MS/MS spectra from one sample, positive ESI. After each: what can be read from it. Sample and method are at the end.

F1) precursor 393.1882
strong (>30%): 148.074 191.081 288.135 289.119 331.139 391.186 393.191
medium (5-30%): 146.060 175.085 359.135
Unassigned. It comes off at 44 s.

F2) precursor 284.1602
strong (>30%): 147.090 148.098 149.107 [C9H13N2+] 161.107 [C10H13N2+] 175.123 [C11H15N2+] 189.102 [C11H13N2O+ loss of C2H9NO3] 191.115 [C11H15N2O+ loss of C2H7NO3] 203.117 [C12H15N2O+ loss of CH7NO3] 221.127 [C12H17N2O2+ loss of CH5NO2] 223.144 [C12H19N2O2+ loss of CH3NO2]
Ion formula C13H22N3O4+; adduct and structure open. Estimated probability 0.91. It comes off at 43 s.

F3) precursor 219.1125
strong (>30%): 133.075 [C8H9N2+ loss of C4H6O2] 137.107 [C8H13N2+ loss of C4H2O2] 146.083 159.091 [C10H11N2+ loss of C2H4O2] 219.112 [C12H15N2O2+ precursor]
medium (5-30%): 134.082 145.076 [C9H9N2+ loss of C3H6O2] 147.090 160.098 174.101
Ion formula C12H15N2O2+; adduct and structure open. Estimated probability 0.99. It comes off at 35 s.

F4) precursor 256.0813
strong (>30%): 127.038 [C6H7O3+]
medium (5-30%): 84.044 [C4H6NO+] 108.044 [C6H6NO+] 130.049 [C5H8NO3+] 147.092 148.110 177.102 192.065 [C10H10NO3+ loss of CH2O2 + H2O] 192.102 237.122
Ion formula C11H14NO6+; adduct and structure open. Estimated probability 0.95. It comes off at 41 s.

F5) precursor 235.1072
strong (>30%): 131.059 [C8H7N2+] 149.106 [C9H13N2+ loss of C3H2O3] 161.106 [C10H13N2+ loss of C2H2O3] 179.117 [C10H15N2O+ loss of C2O2] 192.065 [C10H10NO3+ loss of C2H5N] 217.098 [C12H13N2O2+ loss of H2O]
medium (5-30%): 164.069 [C9H10NO2+ loss of C3H5NO] 191.117 [C11H15N2O+ loss of CO2] 199.085 [C12H11N2O+ loss of 2 H2O] 219.112
C12H15N2O3+; most likely C12H14N2O3 as [M+H]+. No structure assigned. Estimated probability 0.84. It comes off at 40 s.

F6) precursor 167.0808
strong (>30%): 107.060 [C6H7N2+ loss of C2H4O2] 108.067 109.075 [C6H9N2+ loss of C2H2O2] 119.059 [C7H7N2+ loss of CH4O2] 122.082 137.107
medium (5-30%): 121.076 [C7H9N2+ loss of CH2O2] 135.090 138.109 165.138
C8H11N2O2+; most likely C8H10N2O2 as [M+H]+. No structure assigned. Estimated probability 0.74. It comes off at 34 s.
Ranked candidates for C8H10N2O2 [M+H]+: [(7S)-7,8-dihydro-5H-pyrano[3,4-b]pyrazin-7-yl]methanol, OCC1Cc2nccnc2CO1 (24%); 5,7,8,9-tetrahydrooxepino[3,4-b]pyrazin-8-ol, OC1COCc2nccnc2C1 (21%); something else (55%)

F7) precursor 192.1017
strong (>30%): 175.099 192.101 [C11H14NO2+ precursor]
medium (5-30%): 106.065 [C7H8N+ loss of C4H6O2] 118.064 [C8H8N+ loss of C3H6O2] 132.081 [C9H10N+ loss of C2H4O2] 135.091 146.060 [C9H8NO+ loss of C2H6O] 146.095 [C10H12N+ loss of CH2O2] 147.091 174.090 [C11H12NO+ loss of H2O]
Ion formula C11H14NO2+; adduct and structure open. Estimated probability 0.98. It comes off at 43 s.

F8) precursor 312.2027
strong (>30%): 163.122 [C10H15N2+] 180.087 [C7H10N5O+]
medium (5-30%): 164.126 175.123 [C11H15N2+] 205.140 217.133 [C13H17N2O+ loss of CH9N3O2] 222.171 [C11H20N5+ loss of C3H6O3] 235.143 [C13H19N2O2+ loss of CH7N3O] 253.153 [C13H21N2O3+ loss of CH5N3] 312.202 [C14H26N5O3+ precursor]
Formula only (level 4): C14H25N5O3, [M+H]+. It comes off at 40 s.

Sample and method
Sample origin: Solanum tuberosum
Instrument: maXis
Preparation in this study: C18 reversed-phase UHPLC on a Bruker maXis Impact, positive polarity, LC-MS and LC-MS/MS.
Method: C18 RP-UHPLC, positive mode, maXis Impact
Data set: Food potato 2018
